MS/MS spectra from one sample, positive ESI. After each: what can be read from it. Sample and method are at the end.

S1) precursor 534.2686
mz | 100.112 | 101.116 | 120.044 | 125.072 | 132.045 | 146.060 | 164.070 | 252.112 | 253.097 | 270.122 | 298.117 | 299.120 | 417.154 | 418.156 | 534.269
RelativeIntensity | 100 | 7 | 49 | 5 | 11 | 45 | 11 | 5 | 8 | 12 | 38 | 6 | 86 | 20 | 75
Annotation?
Unknown. Eluted at 5.5 min.

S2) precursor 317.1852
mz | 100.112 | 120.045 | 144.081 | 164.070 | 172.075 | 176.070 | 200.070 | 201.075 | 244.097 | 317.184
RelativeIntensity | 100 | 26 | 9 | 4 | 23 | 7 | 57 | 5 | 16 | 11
annotation | C6H14N+ | - | C10H10N+ | C9H10NO2+ | C11H10NO+ | C10H10NO2+ | C12H10NO2+ | - | C14H14NO3+ | precursor
Best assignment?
Likely formula C18H24N2O3 ([M+H]+, ion C18H25N2O3+). Likely class: Benzene and substituted derivatives. Estimated probability 0.97. Eluted at 5.0 min.
Chance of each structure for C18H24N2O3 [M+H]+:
- CCN(CC)CCOC(=O)c1ccc(NCc2ccco2)cc1 (in silico) 0.14
- other 0.86

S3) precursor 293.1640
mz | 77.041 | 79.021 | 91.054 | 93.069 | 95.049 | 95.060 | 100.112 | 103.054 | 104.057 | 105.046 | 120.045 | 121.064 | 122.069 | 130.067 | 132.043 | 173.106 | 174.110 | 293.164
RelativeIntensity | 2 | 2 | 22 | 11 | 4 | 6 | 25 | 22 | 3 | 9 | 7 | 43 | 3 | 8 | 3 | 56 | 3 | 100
annotation | - | - | C7H7+ | C7H9+ | C6H7O+ | C5H7N2+ | C6H14N+ | C8H7+ | - | - | - | C8H9O+ | - | - | C8H6NO+ | C11H13N2+ | - | precursor
Which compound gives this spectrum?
Ion formula C19H21N2O+; adduct and structure open. Estimated probability 1.00. Eluted at 5.5 min.

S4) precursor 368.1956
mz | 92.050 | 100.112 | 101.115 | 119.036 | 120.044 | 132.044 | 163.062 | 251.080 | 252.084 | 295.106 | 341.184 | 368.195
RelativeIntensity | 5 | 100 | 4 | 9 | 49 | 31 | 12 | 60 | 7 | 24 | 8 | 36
annotation | C6H6N+ | C6H14N+ | - | - | - | C8H6NO+ | - | C15H11N2O2+ | - | C17H15N2O3+ | C20H25N2O3+ | precursor
Best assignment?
Ion formula C21H26N3O3+; adduct and structure open. Likely class: Benzene and substituted derivatives. Estimated probability 0.96. Eluted at 5.4 min.

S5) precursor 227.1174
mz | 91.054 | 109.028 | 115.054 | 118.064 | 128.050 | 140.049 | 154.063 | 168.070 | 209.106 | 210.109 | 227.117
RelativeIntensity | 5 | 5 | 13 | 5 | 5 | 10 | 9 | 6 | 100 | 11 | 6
annotation | C7H7+ | - | C9H7+ | C8H8N+ | - | C10H6N+ | C11H8N+ | - | C14H13N2+ | - | precursor
Which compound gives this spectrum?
Ion formula C14H15N2O+; adduct and structure open. Estimated probability 1.00. Eluted at 5.0 min.

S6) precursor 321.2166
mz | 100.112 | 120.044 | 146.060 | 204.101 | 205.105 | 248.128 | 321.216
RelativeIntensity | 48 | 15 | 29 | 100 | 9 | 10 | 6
annotation | C6H14N+ | - | C9H8NO+ | C12H14NO2+ | - | C14H18NO3+ | precursor
Annotation?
Likely formula C18H28N2O3 ([M+H]+, ion C18H29N2O3+). Estimated probability 0.99. Eluted at 5.0 min.
Chance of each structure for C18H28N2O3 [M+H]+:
- CCN(CC)CCOC(=O)c1ccc(NC2CCOCC2)cc1 (in silico) 0.18
- other 0.82

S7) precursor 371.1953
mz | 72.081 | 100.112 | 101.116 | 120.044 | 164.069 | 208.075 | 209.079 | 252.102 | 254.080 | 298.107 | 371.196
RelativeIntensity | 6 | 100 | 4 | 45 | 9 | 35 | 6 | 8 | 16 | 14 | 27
annotation | C4H10N+ | C6H14N+ | - | - | C9H10NO2+ | C14H10NO+ | - | C16H14NO2+ | C15H12NO3+ | C17H16NO4+ | precursor
What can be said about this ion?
Likely formula C21H26N2O4 ([M+H]+, ion C21H27N2O4+). Estimated probability 0.96. Eluted at 5.4 min.
Chance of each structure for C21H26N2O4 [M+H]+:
- CCN(CC)CCOC(=O)c1ccc(NC(=O)C(O)c2ccccc2)cc1 (in silico) 0.18
- other 0.82

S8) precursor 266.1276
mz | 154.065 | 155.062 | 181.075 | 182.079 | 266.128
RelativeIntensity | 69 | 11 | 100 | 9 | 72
annotation | C11H8N+ | - | C12H9N2+ | - | precursor
Identity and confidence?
Likely formula C16H15N3O ([M+H]+, ion C16H16N3O+). Estimated probability 0.97. Eluted at 4.6 min.

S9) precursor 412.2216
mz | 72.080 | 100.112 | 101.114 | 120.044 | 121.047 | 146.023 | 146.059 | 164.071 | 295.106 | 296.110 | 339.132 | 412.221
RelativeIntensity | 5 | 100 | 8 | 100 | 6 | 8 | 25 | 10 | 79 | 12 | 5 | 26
annotation | C4H10N+ | C6H14N+ | - | - | - | - | C9H8NO+ | C9H10NO2+ | C17H15N2O3+ | - | C19H19N2O4+ | precursor
What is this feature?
Likely formula C23H29N3O4 ([M+H]+, ion C23H30N3O4+). Likely class: Benzene and substituted derivatives. Estimated probability 0.98. Eluted at 4.9 min.
Chance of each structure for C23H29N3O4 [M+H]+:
- CCN(CC)CCOC(=O)c1ccc(NC(=O)Cc2ccc(NC(C)=O)cc2)cc1 0.10
- other 0.90

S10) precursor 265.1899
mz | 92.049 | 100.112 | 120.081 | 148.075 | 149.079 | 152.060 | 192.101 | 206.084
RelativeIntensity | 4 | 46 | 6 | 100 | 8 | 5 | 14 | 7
annotation | C6H6N+ | C6H14N+ | C8H10N+ | C9H10NO+ | - | - | C11H14NO2+ | -
What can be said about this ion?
Ion formula C15H25N2O2+; adduct and structure open. Likely class: Benzene and substituted derivatives. Estimated probability 1.00. Eluted at 5.1 min.

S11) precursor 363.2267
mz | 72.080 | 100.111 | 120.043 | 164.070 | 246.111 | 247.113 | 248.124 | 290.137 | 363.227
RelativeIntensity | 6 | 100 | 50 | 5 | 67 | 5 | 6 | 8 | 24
annotation | C4H10N+ | C6H14N+ | - | C9H10NO2+ | C14H16NO3+ | - | - | C16H20NO4+ | precursor
Best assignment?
Likely formula C20H30N2O4 ([M+H]+, ion C20H31N2O4+). Likely class: Benzene and substituted derivatives. Estimated probability 0.97. Eluted at 4.6 min.

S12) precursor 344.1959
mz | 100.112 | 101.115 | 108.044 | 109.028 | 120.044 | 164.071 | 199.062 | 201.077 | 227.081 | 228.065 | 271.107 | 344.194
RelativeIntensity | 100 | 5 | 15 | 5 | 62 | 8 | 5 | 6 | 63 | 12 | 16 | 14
annotation | C6H14N+ | - | C6H6NO+ | C6H5O2+ | - | C9H10NO2+ | - | - | C13H11N2O2+ | C13H10NO3+ | C15H15N2O3+ | precursor
What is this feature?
Likely formula C19H25N3O3 ([M+H]+, ion C19H26N3O3+). Likely class: Benzene and substituted derivatives. Estimated probability 0.95. Eluted at 5.1 min.

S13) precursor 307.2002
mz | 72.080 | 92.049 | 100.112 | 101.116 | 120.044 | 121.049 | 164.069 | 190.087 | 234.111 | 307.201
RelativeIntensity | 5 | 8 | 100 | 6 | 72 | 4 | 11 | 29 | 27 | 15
annotation | - | C6H6N+ | C6H14N+ | - | - | - | C9H10NO2+ | C11H12NO2+ | C13H16NO3+ | precursor
What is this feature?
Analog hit: Procaine | CCN(CC)CCOC(=O)c1ccc(N)cc1 | [M+H]+ | delta +70.0419 | +C4H6O. (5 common, 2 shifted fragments) So [M+H]+ of C17H26N2O3. Treat the relationship as a lead only. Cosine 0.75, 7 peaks. Eluted at 5.0 min.

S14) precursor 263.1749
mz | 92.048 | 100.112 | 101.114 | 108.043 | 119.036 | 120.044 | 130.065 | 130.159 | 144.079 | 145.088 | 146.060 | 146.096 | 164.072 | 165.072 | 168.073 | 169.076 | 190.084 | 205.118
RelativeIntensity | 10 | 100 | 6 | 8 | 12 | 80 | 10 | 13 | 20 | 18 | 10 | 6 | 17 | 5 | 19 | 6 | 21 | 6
annotation | C6H6N+ | C6H14N+ | - | C6H6NO+ | - | - | C9H8N+ | - | C10H10N+ | - | C9H8NO+ | C10H12N+ | - | - | - | - | C11H12NO2+ | -
What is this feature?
Ion formula C15H23N2O2+; adduct and structure open. Estimated probability 0.95. Eluted at 5.5 min.

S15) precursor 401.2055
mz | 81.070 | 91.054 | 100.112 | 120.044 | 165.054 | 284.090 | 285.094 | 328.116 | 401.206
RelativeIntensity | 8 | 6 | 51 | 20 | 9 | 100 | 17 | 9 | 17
annotation | C6H9+ | C7H7+ | C6H14N+ | - | C9H9O3+ | C16H14NO4+ | - | C18H18NO5+ | precursor
Best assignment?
Likely formula C22H28N2O5 ([M+H]+, ion C22H29N2O5+). Likely class: Benzene and substituted derivatives. Estimated probability 0.97. Eluted at 5.2 min.

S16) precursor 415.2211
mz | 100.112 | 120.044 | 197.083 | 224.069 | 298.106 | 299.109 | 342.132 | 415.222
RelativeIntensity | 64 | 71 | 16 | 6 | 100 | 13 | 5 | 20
annotation | C6H14N+ | - | - | C14H10NO2+ | C17H16NO4+ | - | C19H20NO5+ | precursor
Which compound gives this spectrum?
Likely formula C23H30N2O5 ([M+H]+, ion C23H31N2O5+). Likely class: Benzene and substituted derivatives. Estimated probability 0.99. Eluted at 4.6 min.

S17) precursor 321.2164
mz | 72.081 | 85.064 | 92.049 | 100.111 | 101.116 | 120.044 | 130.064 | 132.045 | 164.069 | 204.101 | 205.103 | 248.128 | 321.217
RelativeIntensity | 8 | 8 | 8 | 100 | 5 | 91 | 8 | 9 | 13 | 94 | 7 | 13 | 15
annotation | C4H10N+ | C5H9O+ | C6H6N+ | C6H14N+ | - | - | C9H8N+ | C8H6NO+ | C9H10NO2+ | C12H14NO2+ | - | C14H18NO3+ | precursor
Identity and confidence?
Likely formula C18H28N2O3 ([M+H]+, ion C18H29N2O3+). Likely class: Benzene and substituted derivatives. Estimated probability 0.99. Eluted at 5.6 min.
Chance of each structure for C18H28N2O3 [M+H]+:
- CCN(CC)CCOC(=O)c1ccc(NC2CCOCC2)cc1 (in silico) 0.18
- other 0.82

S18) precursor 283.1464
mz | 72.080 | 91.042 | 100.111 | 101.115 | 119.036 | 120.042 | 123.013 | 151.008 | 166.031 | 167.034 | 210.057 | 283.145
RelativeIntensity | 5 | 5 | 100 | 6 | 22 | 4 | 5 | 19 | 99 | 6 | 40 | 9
annotation | C4H10N+ | - | C6H14N+ | - | - | - | - | - | C8H8NOS+ | - | C10H12NO2S+ | precursor
Identity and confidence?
Likely formula C14H22N2O2S ([M+H]+, ion C14H23N2O2S+). Likely class: Benzene and substituted derivatives. Estimated probability 1.00. Eluted at 5.4 min.
Chance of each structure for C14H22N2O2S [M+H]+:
- CCN(CC)CCOC(=O)c1ccc(NSC)cc1 (in silico) 0.21
- 2-(diethylamino)ethyl 4-amino-3-methylsulfanylbenzoate, CCN(CC)CCOC(=O)c1ccc(N)c(SC)c1 0.04
- other 0.75

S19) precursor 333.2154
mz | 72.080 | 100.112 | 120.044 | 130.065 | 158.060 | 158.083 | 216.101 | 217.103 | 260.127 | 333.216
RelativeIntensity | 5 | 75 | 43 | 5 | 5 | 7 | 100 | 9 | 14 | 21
annotation | C4H10N+ | C6H14N+ | - | C9H8N+ | C10H8NO+ | - | C13H14NO2+ | - | C15H18NO3+ | precursor
Annotation?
Likely formula C19H28N2O3 ([M+H]+, ion C19H29N2O3+). Estimated probability 0.99. Eluted at 5.0 min.
Chance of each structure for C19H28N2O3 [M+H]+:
- 2-(diethylamino)ethyl 4-(cyclopentanecarbonylamino)benzoate, CCN(CC)CCOC(=O)c1ccc(NC(=O)C2CCCC2)cc1 0.13
- other 0.87

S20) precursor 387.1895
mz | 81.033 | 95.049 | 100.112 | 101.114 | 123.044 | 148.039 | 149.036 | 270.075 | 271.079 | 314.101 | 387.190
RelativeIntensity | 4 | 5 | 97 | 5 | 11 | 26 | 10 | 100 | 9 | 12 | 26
annotation | C5H5O+ | C6H7O+ | C6H14N+ | - | C7H7O2+ | C8H6NO2+ | - | C15H12NO4+ | - | C17H16NO5+ | precursor
What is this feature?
Likely formula C21H26N2O5 ([M+H]+, ion C21H27N2O5+). Estimated probability 1.00. Eluted at 4.8 min.

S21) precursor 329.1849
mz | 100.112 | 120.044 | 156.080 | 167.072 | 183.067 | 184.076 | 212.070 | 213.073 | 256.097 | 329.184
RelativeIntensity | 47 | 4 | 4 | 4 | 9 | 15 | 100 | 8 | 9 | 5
annotation | C6H14N+ | - | C11H10N+ | - | - | C12H10NO+ | C13H10NO2+ | - | C15H14NO3+ | precursor
What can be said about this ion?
Likely formula C19H24N2O3 ([M+H]+, ion C19H25N2O3+). Likely class: Benzene and substituted derivatives. Estimated probability 1.00. Eluted at 5.1 min.

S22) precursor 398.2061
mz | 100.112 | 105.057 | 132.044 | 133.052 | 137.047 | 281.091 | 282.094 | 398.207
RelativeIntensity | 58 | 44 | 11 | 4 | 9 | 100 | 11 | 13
annotation | C6H14N+ | - | C8H6NO+ | - | - | C16H13N2O3+ | - | precursor
What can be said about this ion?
Likely formula C22H27N3O4 ([M+H]+, ion C22H28N3O4+). Likely class: Benzene and substituted derivatives. Estimated probability 0.93. Eluted at 4.7 min.

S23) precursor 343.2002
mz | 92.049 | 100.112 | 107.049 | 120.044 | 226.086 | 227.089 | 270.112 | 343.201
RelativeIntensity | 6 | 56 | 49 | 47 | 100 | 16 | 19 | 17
annotation | C6H6N+ | C6H14N+ | C7H7O+ | - | C14H12NO2+ | - | C16H16NO3+ | precursor
What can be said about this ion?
Likely formula C20H26N2O3 ([M+H]+, ion C20H27N2O3+). Likely class: Benzene and substituted derivatives. Estimated probability 1.00. Eluted at 5.6 min.

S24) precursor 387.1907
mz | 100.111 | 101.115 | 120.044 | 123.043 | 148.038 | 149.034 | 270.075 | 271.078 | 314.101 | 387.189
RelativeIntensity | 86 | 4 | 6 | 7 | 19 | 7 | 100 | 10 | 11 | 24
annotation | C6H14N+ | - | - | C7H7O2+ | C8H6NO2+ | C7H5N2O2+ | C15H12NO4+ | - | C17H16NO5+ | precursor
Which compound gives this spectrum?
Likely formula C21H26N2O5 ([M+H]+, ion C21H27N2O5+). Likely class: Benzene and substituted derivatives. Estimated probability 1.00. Eluted at 5.3 min.

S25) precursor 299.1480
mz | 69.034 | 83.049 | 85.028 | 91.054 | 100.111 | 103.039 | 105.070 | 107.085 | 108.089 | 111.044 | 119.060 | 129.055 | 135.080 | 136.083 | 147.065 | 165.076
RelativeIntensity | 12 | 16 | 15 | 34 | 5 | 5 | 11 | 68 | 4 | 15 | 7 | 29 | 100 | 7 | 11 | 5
annotation | C4H5O+ | C5H7O+ | C4H5O2+ | C7H7+ | - | C4H7O3+ | C8H9+ | C8H11+ | - | C6H7O2+ | - | C6H9O3+ | C9H11O+ | - | C6H11O4+ | C6H13O5+
Best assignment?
Likely formula C15H22O6 ([M+H]+, ion C15H23O6+). Estimated probability 0.96. Eluted at 5.3 min.
Chance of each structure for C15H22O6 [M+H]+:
- Cc1ccc(C2OCC(O)C(C(O)C(O)CO)O2)cc1C 0.17
- Cc1ccc(C2OC(CO)C(O)C(C(O)CO)O2)cc1C 0.08
- Cc1ccc(C2OCC(O)C(C(O)C(O)CO)O2)c(C)c1 0.06
- other 0.69

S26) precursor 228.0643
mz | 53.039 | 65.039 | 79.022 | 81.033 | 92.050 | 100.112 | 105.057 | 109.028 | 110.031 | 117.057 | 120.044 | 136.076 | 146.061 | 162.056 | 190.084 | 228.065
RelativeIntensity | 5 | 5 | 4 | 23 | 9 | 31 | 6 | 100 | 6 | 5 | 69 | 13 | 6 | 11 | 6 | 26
annotation | C4H5+ | C5H5+ | - | C5H5O+ | C6H6N+ | - | - | C6H5O2+ | - | - | - | - | - | - | - | precursor
Best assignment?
Ion formula C13H10NO3+; adduct and structure open. May be an in-source fragment. Estimated probability 0.99. Eluted at 4.9 min.

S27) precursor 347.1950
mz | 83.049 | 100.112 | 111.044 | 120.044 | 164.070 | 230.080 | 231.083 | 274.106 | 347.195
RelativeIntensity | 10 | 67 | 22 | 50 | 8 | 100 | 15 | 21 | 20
annotation | C5H7O+ | C6H14N+ | C6H7O2+ | - | C9H10NO2+ | C13H12NO3+ | - | C15H16NO4+ | precursor
Which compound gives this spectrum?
Likely formula C19H26N2O4 ([M+H]+, ion C19H27N2O4+). Likely class: Benzene and substituted derivatives. Estimated probability 0.99. Eluted at 4.8 min.
Chance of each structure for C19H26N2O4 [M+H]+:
- CCN(CC)CCOC(=O)c1ccc(NCc2ccc(CO)o2)cc1 (in silico) 0.17
- other 0.83

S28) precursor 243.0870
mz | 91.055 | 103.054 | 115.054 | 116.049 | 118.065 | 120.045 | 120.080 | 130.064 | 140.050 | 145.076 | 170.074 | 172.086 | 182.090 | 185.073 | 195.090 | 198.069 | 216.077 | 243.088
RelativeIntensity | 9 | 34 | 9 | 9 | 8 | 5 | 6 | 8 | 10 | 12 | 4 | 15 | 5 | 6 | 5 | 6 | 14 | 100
annotation | C7H7+ | C8H7+ | C9H7+ | C8H6N+ | C8H8N+ | - | - | C9H8N+ | C10H6N+ | C9H9N2+ | - | C10H10N3+ | - | - | - | - | - | precursor
Best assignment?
C12H10N4O2, seen as [M+H]+; assigned to lumichrome, Cc1cc2nc3[nH]c(=O)[nH]c(=O)c3nc2cc1C. Likely class: Pteridines and derivatives. Estimated probability 0.93. Eluted at 5.4 min.
Chance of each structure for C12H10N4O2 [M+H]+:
- lumichrome, Cc1cc2nc3[nH]c(=O)[nH]c(=O)c3nc2cc1C 0.93
- other 0.07

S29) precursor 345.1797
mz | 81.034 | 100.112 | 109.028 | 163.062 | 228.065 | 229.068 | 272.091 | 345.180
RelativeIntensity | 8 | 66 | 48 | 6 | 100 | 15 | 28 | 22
annotation | C5H5O+ | C6H14N+ | C6H5O2+ | - | C13H10NO3+ | - | C15H14NO4+ | precursor
Best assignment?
Likely formula C19H24N2O4 ([M+H]+, ion C19H25N2O4+). Likely class: Benzene and substituted derivatives. Estimated probability 0.99. Eluted at 4.9 min.
Chance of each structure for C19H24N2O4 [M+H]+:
- CCN(CC)CCOC(=O)c1ccc(NCc2ccc(C=O)o2)cc1 (in silico) 0.13
- CCN(CC)CCOC(=O)c1ccc(NC(=O)c2ccc(C)o2)cc1 0.11
- other 0.76

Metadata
MS platform: ESI-qQTOF Impact II
Run type: medium control
Medium: A1 medium
Study: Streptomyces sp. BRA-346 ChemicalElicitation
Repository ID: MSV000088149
